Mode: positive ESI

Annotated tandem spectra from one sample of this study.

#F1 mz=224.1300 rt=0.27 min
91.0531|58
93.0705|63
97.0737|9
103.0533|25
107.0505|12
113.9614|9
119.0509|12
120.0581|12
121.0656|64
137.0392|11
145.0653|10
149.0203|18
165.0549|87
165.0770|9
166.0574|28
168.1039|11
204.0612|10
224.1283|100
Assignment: Ion formula C12H18NO3+; adduct and structure open. Confidence 0.95.
Assigned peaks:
m/z 168.1039 C9H14NO2+
m/z 165.0549 C9H9O3+
m/z 145.0653 C10H9O+
m/z 121.0656 C8H9O+
m/z 119.0509 C8H7O+
m/z 107.0505 C7H7O+
m/z 103.0533 C8H7+
m/z 93.0705 C7H9+
m/z 91.0531 C7H7+

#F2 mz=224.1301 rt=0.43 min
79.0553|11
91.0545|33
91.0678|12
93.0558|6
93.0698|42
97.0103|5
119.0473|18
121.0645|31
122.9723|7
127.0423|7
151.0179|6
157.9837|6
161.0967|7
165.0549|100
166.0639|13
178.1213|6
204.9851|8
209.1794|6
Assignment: Ion formula C12H18NO3+; adduct and structure open. Confidence 0.99.
Assigned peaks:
m/z 178.1213 C11H16NO+
m/z 165.0549 C9H9O3+
m/z 161.0967 C11H13O+
m/z 121.0645 C8H9O+
m/z 93.0698 C7H9+
m/z 93.0558 C3H9O3+
m/z 91.0545 C7H7+
m/z 79.0553 C6H7+

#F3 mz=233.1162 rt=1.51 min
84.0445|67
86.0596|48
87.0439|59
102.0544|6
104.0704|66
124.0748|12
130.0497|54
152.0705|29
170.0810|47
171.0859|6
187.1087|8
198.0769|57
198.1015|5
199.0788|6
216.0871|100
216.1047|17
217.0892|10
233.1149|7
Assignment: Ion formula C9H17N2O5+; adduct and structure open. Likely class: Carboxylic acids and derivatives. Confidence 1.00.
Assigned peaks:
m/z 233.1149 C9H17N2O5+ (precursor)
m/z 216.0871 C9H14NO5+
m/z 198.0769 C9H12NO4+
m/z 187.1087 C8H15N2O3+
m/z 170.0810 C8H12NO3+
m/z 152.0705 C8H10NO2+
m/z 130.0497 C5H8NO3+
m/z 124.0748 C7H10NO+
m/z 104.0704 C4H10NO2+
m/z 102.0544 C4H8NO2+
m/z 87.0439 C4H7O2+
m/z 86.0596 C4H8NO+
m/z 84.0445 C4H6NO+

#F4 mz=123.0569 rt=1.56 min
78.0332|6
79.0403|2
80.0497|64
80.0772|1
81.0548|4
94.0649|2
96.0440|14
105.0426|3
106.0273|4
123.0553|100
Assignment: [M+H]+ of C6H6N2O: Nicotinamide, NC(=O)c1cccnc1. Likely class: Pyridines and derivatives. Confidence 0.91.
Possible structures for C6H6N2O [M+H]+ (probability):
Nicotinamide, NC(=O)c1cccnc1 (0.91)
something else (0.09)
Assigned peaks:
m/z 123.0553 C6H7N2O+ (precursor)
m/z 106.0273 C6H4NO+
m/z 96.0440 C5H6NO+
m/z 80.0497 C5H6N+
m/z 78.0332 C5H4N+

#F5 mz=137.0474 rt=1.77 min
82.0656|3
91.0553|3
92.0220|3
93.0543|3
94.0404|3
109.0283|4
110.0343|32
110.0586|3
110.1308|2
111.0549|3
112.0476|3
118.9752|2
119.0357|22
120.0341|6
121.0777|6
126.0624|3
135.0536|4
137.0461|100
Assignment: Ion C5H5N4O+, likely [M+H]+ of C5H4N4O; structure open. Confidence 0.97.
Possible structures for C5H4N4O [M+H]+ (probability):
Allopurinol, Oc1ncnc2n[nH]cc12 (0.43)
Hypoxanthine, Oc1ncnc2nc[nH]c12 (0.19)
9-hydroxypurine, On1cnc2cncnc21 (0.07)
something else (0.31)
Assigned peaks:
m/z 137.0461 C5H5N4O+ (precursor)
m/z 119.0357 C5H3N4+
m/z 110.0343 C4H4N3O+
m/z 94.0404 C4H4N3+

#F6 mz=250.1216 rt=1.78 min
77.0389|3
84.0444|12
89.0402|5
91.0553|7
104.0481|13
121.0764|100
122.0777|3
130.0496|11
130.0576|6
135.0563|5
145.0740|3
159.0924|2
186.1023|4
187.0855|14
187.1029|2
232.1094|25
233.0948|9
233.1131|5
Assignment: Tentative composition C12H16N3O3+. Confidence 0.79.
Assigned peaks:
m/z 233.0948 C12H13N2O3+
m/z 232.1094 C12H14N3O2+
m/z 187.0855 C11H11N2O+
m/z 186.1023 C11H12N3+
m/z 135.0563 C7H7N2O+
m/z 130.0496 C5H8NO3+
m/z 121.0764 C7H9N2+
m/z 104.0481 C7H6N+
m/z 91.0553 C7H7+
m/z 89.0402 C7H5+
m/z 84.0444 C4H6NO+

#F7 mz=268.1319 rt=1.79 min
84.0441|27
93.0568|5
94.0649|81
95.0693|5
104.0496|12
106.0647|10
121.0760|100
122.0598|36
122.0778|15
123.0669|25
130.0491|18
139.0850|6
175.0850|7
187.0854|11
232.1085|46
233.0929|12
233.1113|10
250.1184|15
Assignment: Tentative composition C12H18N3O4+. Another ion of the same compound would help confirm this. Confidence 0.77.
Assigned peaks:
m/z 250.1184 C12H16N3O3+
m/z 233.0929 C12H13N2O3+
m/z 232.1085 C12H14N3O2+
m/z 187.0854 C11H11N2O+
m/z 175.0850 C10H11N2O+
m/z 139.0850 C7H11N2O+
m/z 130.0491 C5H8NO3+
m/z 123.0669 C4H11O4+
m/z 122.0598 C7H8NO+
m/z 121.0760 C7H9N2+
m/z 106.0647 C7H8N+
m/z 104.0496 C7H6N+
m/z 94.0649 C6H8N+
m/z 84.0441 C4H6NO+

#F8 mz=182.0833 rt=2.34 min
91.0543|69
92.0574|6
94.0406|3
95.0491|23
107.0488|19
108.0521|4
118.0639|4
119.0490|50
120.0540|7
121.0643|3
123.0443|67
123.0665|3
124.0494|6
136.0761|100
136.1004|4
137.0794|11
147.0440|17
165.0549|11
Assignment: Ion formula C9H12NO3+; adduct and structure open. Likely class: Carboxylic acids and derivatives. Confidence 1.00.
Assigned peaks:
m/z 165.0549 C9H9O3+
m/z 147.0440 C9H7O2+
m/z 136.0761 C8H10NO+
m/z 123.0443 C7H7O2+
m/z 119.0490 C8H7O+
m/z 107.0488 C7H7O+
m/z 95.0491 C6H7O+
m/z 91.0543 C7H7+

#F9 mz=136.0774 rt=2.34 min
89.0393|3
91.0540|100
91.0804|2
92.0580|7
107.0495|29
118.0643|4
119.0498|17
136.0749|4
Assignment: Ion formula C8H10NO+; adduct and structure open. May be an in-source fragment. Confidence 1.00.
Assigned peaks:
m/z 136.0749 C8H10NO+ (precursor)
m/z 119.0498 C8H7O+
m/z 118.0643 C8H8N+
m/z 107.0495 C7H7O+
m/z 91.0540 C7H7+

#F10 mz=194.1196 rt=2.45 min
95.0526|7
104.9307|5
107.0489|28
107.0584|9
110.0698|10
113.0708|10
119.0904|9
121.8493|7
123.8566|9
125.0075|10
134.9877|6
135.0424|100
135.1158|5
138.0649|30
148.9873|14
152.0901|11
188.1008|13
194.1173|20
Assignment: Ion formula C11H16NO2+; adduct and structure open. Confidence 0.96.
Assigned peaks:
m/z 194.1173 C11H16NO2+ (precursor)
m/z 135.1158 C10H15+
m/z 135.0424 C8H7O2+
m/z 107.0489 C7H7O+

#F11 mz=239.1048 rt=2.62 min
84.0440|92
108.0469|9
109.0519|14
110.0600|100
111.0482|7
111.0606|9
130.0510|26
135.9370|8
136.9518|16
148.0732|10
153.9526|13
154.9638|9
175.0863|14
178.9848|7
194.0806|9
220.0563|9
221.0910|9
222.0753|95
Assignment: Ion C11H15N2O4+, likely [M+H]+ of C11H14N2O4; structure open. Likely class: Carboxylic acids and derivatives. Confidence 0.93.
Possible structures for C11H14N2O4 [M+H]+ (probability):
gamma-Glutaminyl-4-hydroxybenzene, NC(CCC(=O)Nc1ccc(O)cc1)C(=O)O (0.42)
2-amino-5-(2-hydroxyanilino)-5-oxopentanoic acid, NC(CCC(=O)Nc1ccccc1O)C(=O)O (0.07)
something else (0.51)
Assigned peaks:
m/z 222.0753 C11H12NO4+
m/z 221.0910 C11H13N2O3+
m/z 194.0806 C10H12NO3+
m/z 175.0863 C10H11N2O+
m/z 130.0510 C5H8NO3+
m/z 110.0600 C6H8NO+
m/z 84.0440 C4H6NO+

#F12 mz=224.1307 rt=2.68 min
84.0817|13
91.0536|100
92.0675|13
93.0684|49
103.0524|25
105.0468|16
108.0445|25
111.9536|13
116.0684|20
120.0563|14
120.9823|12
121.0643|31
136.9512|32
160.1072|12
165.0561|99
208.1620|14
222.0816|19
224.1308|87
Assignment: Ion formula C12H18NO3+; adduct and structure open. Confidence 0.98.
Assigned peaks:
m/z 224.1308 C12H18NO3+ (precursor)
m/z 165.0561 C9H9O3+
m/z 121.0643 C8H9O+
m/z 108.0445 C6H6NO+
m/z 93.0684 C7H9+
m/z 91.0536 C7H7+
m/z 84.0817 C5H10N+

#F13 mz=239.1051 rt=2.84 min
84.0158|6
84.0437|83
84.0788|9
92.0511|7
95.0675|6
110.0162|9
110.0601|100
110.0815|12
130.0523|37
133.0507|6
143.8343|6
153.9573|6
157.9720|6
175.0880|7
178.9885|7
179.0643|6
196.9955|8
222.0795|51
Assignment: Ion C11H15N2O4+, likely [M+H]+ of C11H14N2O4; structure open. Likely class: Carboxylic acids and derivatives. Confidence 0.95.
Possible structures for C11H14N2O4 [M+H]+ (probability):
2-amino-5-(2-hydroxyanilino)-5-oxopentanoic acid, NC(CCC(=O)Nc1ccccc1O)C(=O)O (0.14)
2-amino-5-(3-hydroxyanilino)-5-oxopentanoic acid, NC(CCC(=O)Nc1cccc(O)c1)C(=O)O (0.13)
gamma-Glutaminyl-4-hydroxybenzene, NC(CCC(=O)Nc1ccc(O)cc1)C(=O)O (0.09)
something else (0.64)
Assigned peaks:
m/z 175.0880 C10H11N2O+
m/z 133.0507 C5H9O4+
m/z 110.0601 C6H8NO+
m/z 92.0511 C6H6N+
m/z 84.0437 C4H6NO+

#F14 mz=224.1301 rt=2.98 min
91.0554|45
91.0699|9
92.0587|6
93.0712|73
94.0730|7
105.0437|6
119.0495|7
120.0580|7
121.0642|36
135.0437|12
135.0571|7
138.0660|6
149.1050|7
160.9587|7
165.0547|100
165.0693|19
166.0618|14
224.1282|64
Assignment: Ion formula C12H18NO3+; adduct and structure open. Confidence 0.94.
Assigned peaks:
m/z 224.1282 C12H18NO3+ (precursor)
m/z 165.0547 C9H9O3+
m/z 135.0437 C8H7O2+
m/z 121.0642 C8H9O+
m/z 119.0495 C8H7O+
m/z 93.0712 C7H9+
m/z 91.0554 C7H7+

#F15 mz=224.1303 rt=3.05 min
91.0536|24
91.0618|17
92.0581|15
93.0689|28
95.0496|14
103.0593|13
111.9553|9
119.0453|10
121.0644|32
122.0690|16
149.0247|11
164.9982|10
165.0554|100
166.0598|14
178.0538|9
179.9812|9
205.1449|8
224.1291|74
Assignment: Ion formula C12H18NO3+; adduct and structure open. Confidence 0.98.
Assigned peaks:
m/z 224.1291 C12H18NO3+ (precursor)
m/z 165.0554 C9H9O3+
m/z 121.0644 C8H9O+
m/z 95.0496 C6H7O+
m/z 93.0689 C7H9+
m/z 91.0536 C7H7+

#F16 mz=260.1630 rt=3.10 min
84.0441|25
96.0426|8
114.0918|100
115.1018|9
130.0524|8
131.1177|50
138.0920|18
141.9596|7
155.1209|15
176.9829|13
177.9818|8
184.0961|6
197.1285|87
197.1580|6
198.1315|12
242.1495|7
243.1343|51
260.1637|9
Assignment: Ion C11H22N3O4+, likely [M+H]+ of C11H21N3O4; structure open. Likely class: Carboxylic acids and derivatives. Confidence 0.95.
Possible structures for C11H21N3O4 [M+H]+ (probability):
CC(=O)NCCCCNC(=O)CCC(N)C(=O)O (in silico) (0.18)
something else (0.82)
Assigned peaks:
m/z 260.1637 C11H22N3O4+ (precursor)
m/z 243.1343 C11H19N2O4+
m/z 242.1495 C11H20N3O3+
m/z 197.1285 C10H17N2O2+
m/z 184.0961 C9H14NO3+
m/z 138.0920 C8H12NO+
m/z 131.1177 C6H15N2O+
m/z 114.0918 C6H12NO+
m/z 96.0426 C5H6NO+
m/z 84.0441 C4H6NO+

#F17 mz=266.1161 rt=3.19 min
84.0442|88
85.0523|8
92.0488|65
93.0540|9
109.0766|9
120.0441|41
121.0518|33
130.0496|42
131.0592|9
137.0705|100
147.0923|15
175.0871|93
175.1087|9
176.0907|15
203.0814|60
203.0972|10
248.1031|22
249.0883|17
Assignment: Tentative composition C12H16N3O4+. Confidence 0.78.
Assigned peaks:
m/z 249.0883 C12H13N2O4+
m/z 248.1031 C12H14N3O3+
m/z 203.0814 C11H11N2O2+
m/z 175.0871 C10H11N2O+
m/z 147.0923 C9H11N2+
m/z 137.0705 C7H9N2O+
m/z 131.0592 C8H7N2+
m/z 130.0496 C5H8NO3+
m/z 120.0441 C7H6NO+
m/z 109.0766 C6H9N2+
m/z 92.0488 C6H6N+
m/z 84.0442 C4H6NO+

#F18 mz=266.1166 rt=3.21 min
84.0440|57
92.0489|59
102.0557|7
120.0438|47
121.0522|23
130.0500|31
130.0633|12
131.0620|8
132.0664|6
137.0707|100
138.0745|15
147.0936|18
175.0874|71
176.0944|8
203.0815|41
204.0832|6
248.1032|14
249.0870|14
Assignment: Tentative composition C12H16N3O4+. Confidence 0.78.
Assigned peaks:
m/z 249.0870 C12H13N2O4+
m/z 248.1032 C12H14N3O3+
m/z 203.0815 C11H11N2O2+
m/z 175.0874 C10H11N2O+
m/z 147.0936 C9H11N2+
m/z 137.0707 C7H9N2O+
m/z 132.0664 C5H10NO3+
m/z 131.0620 C8H7N2+
m/z 130.0500 C5H8NO3+
m/z 120.0438 C7H6NO+
m/z 102.0557 C4H8NO2+
m/z 92.0489 C6H6N+
m/z 84.0440 C4H6NO+

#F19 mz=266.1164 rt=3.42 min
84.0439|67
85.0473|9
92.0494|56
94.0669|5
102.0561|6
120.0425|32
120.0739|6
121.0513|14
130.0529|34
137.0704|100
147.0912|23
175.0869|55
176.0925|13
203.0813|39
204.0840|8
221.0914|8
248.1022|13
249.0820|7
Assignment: Tentative composition C12H16N3O4+. Confidence 0.78.
Assigned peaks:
m/z 248.1022 C12H14N3O3+
m/z 221.0914 C11H13N2O3+
m/z 203.0813 C11H11N2O2+
m/z 175.0869 C10H11N2O+
m/z 147.0912 C9H11N2+
m/z 137.0704 C7H9N2O+
m/z 121.0513 C4H9O4+
m/z 102.0561 C4H8NO2+
m/z 94.0669 C6H8N+
m/z 92.0494 C6H6N+
m/z 84.0439 C4H6NO+

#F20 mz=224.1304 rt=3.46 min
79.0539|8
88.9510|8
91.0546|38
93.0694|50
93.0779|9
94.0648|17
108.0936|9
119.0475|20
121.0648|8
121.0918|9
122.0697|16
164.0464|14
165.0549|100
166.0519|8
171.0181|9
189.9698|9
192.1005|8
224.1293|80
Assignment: Ion formula C12H18NO3+; adduct and structure open. Confidence 0.95.
Assigned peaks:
m/z 224.1293 C12H18NO3+ (precursor)
m/z 192.1005 C11H14NO2+
m/z 166.0519 C8H8NO3+
m/z 165.0549 C9H9O3+
m/z 121.0648 C8H9O+
m/z 119.0475 C8H7O+
m/z 94.0648 C6H8N+
m/z 93.0694 C7H9+
m/z 91.0546 C7H7+
m/z 79.0539 C6H7+

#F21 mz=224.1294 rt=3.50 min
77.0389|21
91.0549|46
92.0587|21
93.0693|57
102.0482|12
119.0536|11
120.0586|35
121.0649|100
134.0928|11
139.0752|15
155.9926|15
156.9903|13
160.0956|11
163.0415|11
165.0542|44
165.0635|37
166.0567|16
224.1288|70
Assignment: Ion formula C12H18NO3+; adduct and structure open. Confidence 0.96.
Assigned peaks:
m/z 224.1288 C12H18NO3+ (precursor)
m/z 165.0542 C9H9O3+
m/z 160.0956 C7H14NO3+
m/z 139.0752 C8H11O2+
m/z 121.0649 C8H9O+
m/z 93.0693 C7H9+
m/z 91.0549 C7H7+
m/z 77.0389 C6H5+

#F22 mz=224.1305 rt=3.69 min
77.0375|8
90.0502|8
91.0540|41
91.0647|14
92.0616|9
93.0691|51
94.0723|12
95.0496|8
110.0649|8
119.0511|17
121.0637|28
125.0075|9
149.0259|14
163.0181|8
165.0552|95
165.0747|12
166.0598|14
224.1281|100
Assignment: Ion formula C12H18NO3+; adduct and structure open. Confidence 0.97.
Assigned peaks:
m/z 224.1281 C12H18NO3+ (precursor)
m/z 165.0552 C9H9O3+
m/z 121.0637 C8H9O+
m/z 119.0511 C8H7O+
m/z 95.0496 C6H7O+
m/z 93.0691 C7H9+
m/z 91.0540 C7H7+
m/z 77.0375 C6H5+

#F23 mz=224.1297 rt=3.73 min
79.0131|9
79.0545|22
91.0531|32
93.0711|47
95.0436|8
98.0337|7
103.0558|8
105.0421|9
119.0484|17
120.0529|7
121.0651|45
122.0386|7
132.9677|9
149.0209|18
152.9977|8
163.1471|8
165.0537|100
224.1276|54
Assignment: Ion formula C12H18NO3+; adduct and structure open. Confidence 0.98.
Assigned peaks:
m/z 224.1276 C12H18NO3+ (precursor)
m/z 165.0537 C9H9O3+
m/z 121.0651 C8H9O+
m/z 119.0484 C8H7O+
m/z 103.0558 C8H7+
m/z 93.0711 C7H9+
m/z 91.0531 C7H7+
m/z 79.0545 C6H7+

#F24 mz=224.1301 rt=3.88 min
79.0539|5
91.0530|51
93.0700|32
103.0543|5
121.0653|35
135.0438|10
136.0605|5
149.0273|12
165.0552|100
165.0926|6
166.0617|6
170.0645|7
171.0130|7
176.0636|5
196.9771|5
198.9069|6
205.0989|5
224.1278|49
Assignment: Ion formula C12H18NO3+; adduct and structure open. Confidence 0.99.
Assigned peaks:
m/z 224.1278 C12H18NO3+ (precursor)
m/z 165.0926 C10H13O2+
m/z 165.0552 C9H9O3+
m/z 135.0438 C8H7O2+
m/z 121.0653 C8H9O+
m/z 103.0543 C8H7+
m/z 93.0700 C7H9+
m/z 91.0530 C7H7+
m/z 79.0539 C6H7+

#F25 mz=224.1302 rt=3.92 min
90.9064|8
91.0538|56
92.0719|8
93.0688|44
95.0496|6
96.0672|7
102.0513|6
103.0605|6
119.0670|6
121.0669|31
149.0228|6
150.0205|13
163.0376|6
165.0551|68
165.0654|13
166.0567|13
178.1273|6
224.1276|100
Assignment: Ion formula C12H18NO3+; adduct and structure open. Confidence 0.97.
Assigned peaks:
m/z 224.1276 C12H18NO3+ (precursor)
m/z 165.0551 C9H9O3+
m/z 95.0496 C6H7O+
m/z 93.0688 C7H9+
m/z 92.0719 C3H10NO2+
m/z 91.0538 C7H7+

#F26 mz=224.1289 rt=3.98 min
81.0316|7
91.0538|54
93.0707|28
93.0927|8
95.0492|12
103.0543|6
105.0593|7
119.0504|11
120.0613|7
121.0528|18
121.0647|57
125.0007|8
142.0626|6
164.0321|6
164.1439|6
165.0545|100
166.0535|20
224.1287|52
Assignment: Ion formula C12H18NO3+; adduct and structure open. Confidence 0.94.
Assigned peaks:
m/z 224.1287 C12H18NO3+ (precursor)
m/z 165.0545 C9H9O3+
m/z 121.0647 C8H9O+
m/z 119.0504 C8H7O+
m/z 103.0543 C8H7+
m/z 95.0492 C6H7O+
m/z 93.0707 C7H9+
m/z 91.0538 C7H7+

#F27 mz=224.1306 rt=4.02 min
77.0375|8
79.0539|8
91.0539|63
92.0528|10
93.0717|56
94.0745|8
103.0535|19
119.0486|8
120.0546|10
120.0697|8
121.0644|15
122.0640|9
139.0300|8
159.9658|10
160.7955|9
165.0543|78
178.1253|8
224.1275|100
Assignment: Ion formula C12H18NO3+; adduct and structure open. Confidence 0.98.
Assigned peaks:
m/z 224.1275 C12H18NO3+ (precursor)
m/z 165.0543 C9H9O3+
m/z 121.0644 C8H9O+
m/z 119.0486 C8H7O+
m/z 103.0535 C8H7+
m/z 93.0717 C7H9+
m/z 91.0539 C7H7+
m/z 79.0539 C6H7+
m/z 77.0375 C6H5+

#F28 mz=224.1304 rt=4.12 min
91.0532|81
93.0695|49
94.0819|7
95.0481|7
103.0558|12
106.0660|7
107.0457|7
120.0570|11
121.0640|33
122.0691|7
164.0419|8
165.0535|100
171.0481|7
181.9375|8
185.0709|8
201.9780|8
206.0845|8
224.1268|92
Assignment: Ion formula C12H18NO3+; adduct and structure open. Confidence 1.00.
Assigned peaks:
m/z 224.1268 C12H18NO3+ (precursor)
m/z 165.0535 C9H9O3+
m/z 121.0640 C8H9O+
m/z 106.0660 C7H8N+
m/z 103.0558 C8H7+
m/z 95.0481 C6H7O+
m/z 93.0695 C7H9+
m/z 91.0532 C7H7+

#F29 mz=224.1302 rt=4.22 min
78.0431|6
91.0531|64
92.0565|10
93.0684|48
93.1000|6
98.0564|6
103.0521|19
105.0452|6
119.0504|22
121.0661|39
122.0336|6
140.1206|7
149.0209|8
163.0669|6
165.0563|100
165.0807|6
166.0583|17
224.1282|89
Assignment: Ion formula C12H18NO3+; adduct and structure open. Confidence 0.97.
Assigned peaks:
m/z 224.1282 C12H18NO3+ (precursor)
m/z 165.0563 C9H9O3+
m/z 121.0661 C8H9O+
m/z 119.0504 C8H7O+
m/z 93.0684 C7H9+
m/z 91.0531 C7H7+
